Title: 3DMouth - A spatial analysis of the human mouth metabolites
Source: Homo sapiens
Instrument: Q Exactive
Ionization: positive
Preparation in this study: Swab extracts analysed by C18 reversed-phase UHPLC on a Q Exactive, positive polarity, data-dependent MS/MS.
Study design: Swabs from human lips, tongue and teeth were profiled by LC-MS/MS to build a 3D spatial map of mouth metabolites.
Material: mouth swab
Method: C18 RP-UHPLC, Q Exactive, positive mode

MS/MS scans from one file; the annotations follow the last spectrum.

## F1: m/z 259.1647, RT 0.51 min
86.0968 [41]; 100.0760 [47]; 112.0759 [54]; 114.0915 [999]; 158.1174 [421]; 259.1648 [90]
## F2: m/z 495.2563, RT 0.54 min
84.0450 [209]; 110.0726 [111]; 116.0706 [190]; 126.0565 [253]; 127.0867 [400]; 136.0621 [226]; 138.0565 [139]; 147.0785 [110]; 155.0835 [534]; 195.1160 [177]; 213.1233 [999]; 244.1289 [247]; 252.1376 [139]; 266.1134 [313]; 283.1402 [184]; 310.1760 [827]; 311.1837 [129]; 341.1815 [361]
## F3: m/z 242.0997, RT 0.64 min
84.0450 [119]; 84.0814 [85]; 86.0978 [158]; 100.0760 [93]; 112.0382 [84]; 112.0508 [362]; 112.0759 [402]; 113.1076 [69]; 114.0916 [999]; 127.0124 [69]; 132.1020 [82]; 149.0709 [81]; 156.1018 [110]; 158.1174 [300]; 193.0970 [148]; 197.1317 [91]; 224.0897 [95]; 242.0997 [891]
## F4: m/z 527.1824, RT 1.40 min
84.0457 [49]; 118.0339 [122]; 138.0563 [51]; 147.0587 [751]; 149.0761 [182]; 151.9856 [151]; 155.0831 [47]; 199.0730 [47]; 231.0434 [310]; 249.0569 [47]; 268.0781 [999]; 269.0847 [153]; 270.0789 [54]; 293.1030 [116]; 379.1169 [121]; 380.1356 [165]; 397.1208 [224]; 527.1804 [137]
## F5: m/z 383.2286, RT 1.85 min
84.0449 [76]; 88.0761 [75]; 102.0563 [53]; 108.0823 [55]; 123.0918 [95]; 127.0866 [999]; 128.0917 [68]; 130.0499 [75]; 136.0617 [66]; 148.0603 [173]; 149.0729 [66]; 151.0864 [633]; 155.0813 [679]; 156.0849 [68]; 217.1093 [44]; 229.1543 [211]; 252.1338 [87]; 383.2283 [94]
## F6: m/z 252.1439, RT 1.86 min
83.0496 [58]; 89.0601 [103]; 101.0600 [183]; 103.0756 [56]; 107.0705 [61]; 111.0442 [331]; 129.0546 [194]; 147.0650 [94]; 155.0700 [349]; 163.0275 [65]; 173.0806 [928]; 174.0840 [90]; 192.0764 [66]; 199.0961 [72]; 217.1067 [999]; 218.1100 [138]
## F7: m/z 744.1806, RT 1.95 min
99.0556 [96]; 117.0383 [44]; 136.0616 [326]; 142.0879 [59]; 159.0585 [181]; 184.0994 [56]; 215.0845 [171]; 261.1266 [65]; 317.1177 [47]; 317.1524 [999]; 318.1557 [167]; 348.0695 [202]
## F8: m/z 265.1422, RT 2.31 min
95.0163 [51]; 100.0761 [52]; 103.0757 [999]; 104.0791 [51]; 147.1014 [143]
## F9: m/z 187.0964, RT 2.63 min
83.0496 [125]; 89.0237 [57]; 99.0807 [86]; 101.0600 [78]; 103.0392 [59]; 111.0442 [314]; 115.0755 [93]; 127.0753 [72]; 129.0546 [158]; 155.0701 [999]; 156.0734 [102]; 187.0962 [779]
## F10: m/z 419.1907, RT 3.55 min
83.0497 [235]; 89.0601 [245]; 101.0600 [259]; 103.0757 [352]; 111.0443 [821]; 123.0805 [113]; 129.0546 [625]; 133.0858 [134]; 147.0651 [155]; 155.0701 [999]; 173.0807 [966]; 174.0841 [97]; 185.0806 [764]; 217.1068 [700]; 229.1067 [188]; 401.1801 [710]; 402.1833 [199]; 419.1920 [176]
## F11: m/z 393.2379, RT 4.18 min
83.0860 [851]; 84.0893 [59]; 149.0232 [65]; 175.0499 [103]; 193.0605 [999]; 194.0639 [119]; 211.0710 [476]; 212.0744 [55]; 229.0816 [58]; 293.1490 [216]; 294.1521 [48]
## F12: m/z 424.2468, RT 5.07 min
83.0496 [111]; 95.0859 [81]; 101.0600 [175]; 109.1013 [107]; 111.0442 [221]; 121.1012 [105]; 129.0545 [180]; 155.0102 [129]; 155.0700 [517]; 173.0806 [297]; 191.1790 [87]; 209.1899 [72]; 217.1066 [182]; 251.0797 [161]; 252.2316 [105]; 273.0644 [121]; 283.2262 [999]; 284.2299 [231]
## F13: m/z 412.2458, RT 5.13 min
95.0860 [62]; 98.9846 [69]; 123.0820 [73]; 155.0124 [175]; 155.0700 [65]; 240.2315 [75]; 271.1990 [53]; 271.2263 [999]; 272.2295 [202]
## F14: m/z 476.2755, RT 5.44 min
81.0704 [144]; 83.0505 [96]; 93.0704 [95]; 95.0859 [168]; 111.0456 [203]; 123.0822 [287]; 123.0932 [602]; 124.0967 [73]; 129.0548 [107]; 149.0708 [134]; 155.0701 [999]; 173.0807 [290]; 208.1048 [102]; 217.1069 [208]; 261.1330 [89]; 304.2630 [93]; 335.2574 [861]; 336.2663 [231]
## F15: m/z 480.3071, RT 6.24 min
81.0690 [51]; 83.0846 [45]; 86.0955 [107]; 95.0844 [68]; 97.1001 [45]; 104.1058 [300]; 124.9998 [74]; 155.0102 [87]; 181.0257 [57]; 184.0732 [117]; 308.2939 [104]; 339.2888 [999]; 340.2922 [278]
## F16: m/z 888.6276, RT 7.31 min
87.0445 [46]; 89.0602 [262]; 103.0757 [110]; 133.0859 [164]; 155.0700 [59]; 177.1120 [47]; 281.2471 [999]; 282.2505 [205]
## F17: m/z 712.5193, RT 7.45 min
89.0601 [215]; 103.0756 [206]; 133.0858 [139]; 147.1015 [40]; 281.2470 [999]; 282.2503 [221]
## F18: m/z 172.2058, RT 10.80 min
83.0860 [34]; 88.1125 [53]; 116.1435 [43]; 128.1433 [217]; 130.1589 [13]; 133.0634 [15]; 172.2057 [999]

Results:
F1 (259.1647): C12H23N2O4+; most likely C12H22N2O4 as [M+H]+. No structure assigned.
Fragment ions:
- 86.0968 C5H12N+
- 100.0760 C5H10NO+
- 112.0759 C6H10NO+
- 114.0915 C6H12NO+
- 158.1174 C8H16NO2+
- 259.1648 C12H23N2O4+ precursor
F2 (495.2563): C22H35N6O7+; most likely C22H34N6O7 as [M+H]+. No structure assigned. Likely class: Polypeptides.
Ranked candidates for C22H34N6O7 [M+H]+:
- 0.07 NC(=O)CCC(N)C(=O)NCC(=O)N1CCCC1C(=O)N1CCCC1C(=O)N1CCCC1C(=O)O (in silico)
- 0.06 NCC(=O)NC(CCC(N)=O)C(=O)N1CCCC1C(=O)N1CCCC1C(=O)N1CCCC1C(=O)O (in silico)
- 0.87 other
Fragment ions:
- 84.0450 C4H6NO+
- 116.0706 C5H10NO2+
- 127.0867 C6H11N2O+
- 136.0621 C5H6N5+
- 147.0785 C8H9N3+•
- 213.1233 C10H17N2O3+
- 244.1289 C10H18N3O4+
- 266.1134 C12H16N3O4+
- 283.1402 C12H19N4O4+
- 310.1760 C15H24N3O4+
- 311.1837 C13H23N6O3+
- 341.1815 C15H25N4O5+
F3 (242.0997): Ion formula C9H17NNaO5+; adduct and structure open. Another ion of the same compound would help confirm this.
Fragment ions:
- 84.0450 C4H6NO+
- 84.0814 C5H10N+
- 100.0760 C5H10NO+
- 112.0759 C6H10NO+
- 114.0916 C6H12NO+
- 132.1020 C6H14NO2+
- 156.1018 C8H14NO2+
- 158.1174 C8H16NO2+
- 224.0897 C9H15NNaO4+
- 242.0997 C9H17NNaO5+ precursor
F4 (527.1824): C19H35N4O9S2+; most likely C19H34N4O9S2 as [M+H]+. No structure assigned. Likely class: Carboxylic acids and derivatives.
Ranked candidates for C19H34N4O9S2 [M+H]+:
- 0.21 CC(C)(CO)C(O)C(=O)NCCC(=O)NCCSSCC(NC(=O)CCC(N)C(=O)O)C(=O)O (in silico)
- 0.79 other
Fragment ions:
- 147.0587 C5H11N2OS+
- 293.1030 C16H21OS2+
- 397.1208 C13H25N4O6S2+
- 527.1804 C19H35N4O9S2+ precursor
F5 (383.2286): C18H31N4O5+; most likely C18H30N4O5 as [M+H]+. No structure assigned. Likely class: Polypeptides.
Ranked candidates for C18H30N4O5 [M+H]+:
- 0.08 CC(C)CC(NC(=O)C1CCCN1C(=O)C1CCCN1C(=O)CN)C(=O)O (in silico)
- 0.08 CCC(C)C(NC(=O)C1CCCN1C(=O)C1CCCN1C(=O)CN)C(=O)O (in silico)
- 0.84 other
Fragment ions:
- 84.0449 C4H6NO+
- 88.0761 C4H10NO+
- 123.0918 C7H11N2+
- 127.0866 C6H11N2O+
- 130.0499 C5H8NO3+
- 148.0603 C5H10NO4+
- 151.0864 C8H11N2O+
- 229.1543 C11H21N2O3+
- 252.1338 C12H18N3O3+
- 383.2283 C18H31N4O5+ precursor
F6 (252.1439): Ion formula C10H22NO6+; adduct and structure open.
Fragment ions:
- 83.0496 C5H7O+
- 89.0601 C4H9O2+
- 101.0600 C5H9O2+
- 103.0756 C5H11O2+
- 107.0705 C4H11O3+
- 111.0442 C6H7O2+
- 129.0546 C6H9O3+
- 147.0650 C6H11O4+
- 173.0806 C8H13O4+
- 199.0961 C10H15O4+
- 217.1067 C10H17O5+
F7 (744.1806): Ion formula C24H40N7O14P2S+; adduct and structure open. Likely class: Fatty Acyls.
Fragment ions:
- 99.0556 C4H7N2O+
- 159.0585 C6H11N2OS+
F8 (265.1422): Ion formula C15H21O4+; adduct and structure open.
Fragment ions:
- 103.0757 C5H11O2+
- 147.1014 C7H15O3+
F9 (187.0964): Ion formula C9H15O4+; adduct and structure open.
Fragment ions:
- 83.0496 C5H7O+
- 89.0237 C3H5O3+
- 99.0807 C6H11O+
- 101.0600 C5H9O2+
- 103.0392 C4H7O3+
- 111.0442 C6H7O2+
- 115.0755 C6H11O2+
- 127.0753 C7H11O2+
- 129.0546 C6H9O3+
- 187.0962 C9H15O4+ precursor
F10 (419.1907): C19H31O10+; most likely C19H30O10 as [M+H]+. No structure assigned.
Fragment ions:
- 83.0497 C5H7O+
- 89.0601 C4H9O2+
- 101.0600 C5H9O2+
- 103.0757 C5H11O2+
- 111.0443 C6H7O2+
- 123.0805 C8H11O+
- 129.0546 C6H9O3+
- 133.0858 C6H13O3+
- 147.0651 C6H11O4+
- 173.0807 C8H13O4+
- 185.0806 C9H13O4+
- 217.1068 C10H17O5+
- 229.1067 C11H17O5+
- 401.1801 C19H29O9+
- 419.1920 C19H31O10+ precursor
F11 (393.2379): Level 4: C21H32N2O5 | [M+H]+.
Fragment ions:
- 83.0860 C6H11+
- 149.0232 C8H5O3+
- 175.0499 C9H7N2O2+
- 193.0605 C9H9N2O3+
- 211.0710 C9H11N2O4+
- 229.0816 C9H13N2O5+
- 293.1490 C15H21N2O4+
F12 (424.2468): LPE 14:1, C19H38NO7P, [M+H]+; lysophosphatidylethanolamine by its class-specific fragments.
Fragment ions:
- 83.0496 C5H7O+
- 95.0859 C7H11+
- 101.0600 C5H9O2+
- 109.1013 C8H13+
- 111.0442 C6H7O2+
- 121.1012 C9H13+
- 129.0545 C6H9O3+
- 155.0102 C3H8O5P+
- 173.0806 C8H13O4+
- 191.1790 C14H23+
- 209.1899 C14H25O+
- 252.2316 C16H30NO+
- 283.2262 C17H31O3+
F13 (412.2458): lysophosphatidylethanolamine; LPE 13:0; C18H38NO7P; [M+H]+.
Fragment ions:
- 95.0860 C7H11+
- 98.9846 H4O4P+
- 240.2315 C15H30NO+
- 271.2263 C16H31O3+
F14 (476.2755): Level 3: LPE 18:3 | C23H42NO7P | [M+H]+.
Fragment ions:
- 81.0704 C6H9+
- 93.0704 C7H9+
- 95.0859 C7H11+
- 129.0548 C6H9O3+
- 173.0807 C8H13O4+
- 304.2630 C20H34NO+
- 335.2574 C21H35O3+
- 336.2663 C17H39NO3P+
F15 (480.3071): Ion formula C23H47NO7P+; adduct and structure open. Likely class: Glycerophospholipids.
Fragment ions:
- 124.9998 C2H6O4P+
- 155.0102 C3H8O5P+
- 181.0257 C5H10O5P+
- 184.0732 C5H15NO4P+
- 308.2939 C20H38NO+
- 339.2888 C21H39O3+
F16 (888.6276): Formula C48H87O11P ([M+NH4]+), rings plus double bonds: 6. No structure assigned.
Fragment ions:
- 87.0445 C4H7O2+
- 103.0757 C5H11O2+
- 281.2471 C18H33O2+
F17 (712.5193): C36H74NO12+; most likely C36H70O12 as [M+NH4]+. No structure assigned. Likely class: Fatty Acyls.
Ranked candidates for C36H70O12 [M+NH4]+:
- 0.07 CCCCCCC(O)CC=CCCCCCCCC(=O)OCCOCCOCCOCCOCCOCCOCCOCCOCCO (in silico)
- 0.03 CCCCCCC=CCCCCCCCC(=O)OCCOCCOCCOCCOCCOCCOCCOCCOCCOCCO (in silico)
- 0.90 other
Fragment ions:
- 89.0601 C4H9O2+
- 103.0756 C5H11O2+
- 133.0858 C6H13O3+
- 147.1015 C7H15O3+
- 281.2470 C18H33O2+
F18 (172.2058): C11H26N+; most likely C11H25N as [M+H]+. No structure assigned. Likely class: Organonitrogen compounds.
Fragment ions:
- 83.0860 C6H11+
- 88.1125 C5H14N+
- 116.1435 C7H18N+
- 128.1433 C8H18N+
- 130.1589 C8H20N+
- 172.2057 C11H26N+ precursor
